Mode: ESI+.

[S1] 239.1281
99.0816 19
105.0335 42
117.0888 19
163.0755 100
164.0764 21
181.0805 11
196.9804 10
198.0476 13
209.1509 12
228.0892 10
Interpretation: C13H19O4+; most likely C13H18O4 as [M+H]+. No structure assigned. Class: Benzene and substituted derivatives. RT 0.9 min.
Candidates for C13H18O4 [M+H]+, with the chance of each: 1-(2-hydroxypropoxy)propan-2-yl benzoate, CC(O)COCC(C)OC(=O)c1ccccc1 (0.38); 1-(1-hydroxypropan-2-yloxy)propan-2-yl benzoate, CC(CO)OCC(C)OC(=O)c1ccccc1 (0.08); something else (0.54)
Fragment ions: m/z 105.0335 C7H5O+; m/z 163.0755 C10H11O2+

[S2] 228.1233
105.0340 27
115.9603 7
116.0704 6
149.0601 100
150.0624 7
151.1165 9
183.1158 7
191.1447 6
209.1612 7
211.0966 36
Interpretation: The ion is C11H18NO4+. RT 1.0 min.
Fragment ions: m/z 105.0340 C7H5O+; m/z 116.0704 C5H10NO2+; m/z 149.0601 C9H9O2+; m/z 211.0966 C11H15O4+

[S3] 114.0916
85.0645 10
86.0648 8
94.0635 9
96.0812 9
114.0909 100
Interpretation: C6H12NO+; most likely C6H11NO as [M+H]+. No structure assigned. RT 1.1 min.
Candidates for C6H11NO [M+H]+, with the chance of each: 3-azabicyclo[4.1.0]heptan-6-ol, OC12CCNCC1C2 (0.04); 4-methylidenepiperidin-3-ol, C=C1CCNCC1O (0.04); 1-oxa-7-azaspiro[3.4]octane, C1CC2(CCO2)CN1 (0.04); something else (0.88)
Fragment ions: m/z 85.0645 C5H9O+; m/z 96.0812 C6H10N+; m/z 114.0909 precursor

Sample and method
Sample origin: Homo sapiens
MS platform: maXis
Preparation in this study: Swabs of body sites and surfboard extracted; C18 reversed-phase LC-MS in positive mode on a maXis QTOF.
Material: skin swab: Chest
Method: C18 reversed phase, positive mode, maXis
Study: Surferbiome Ireland
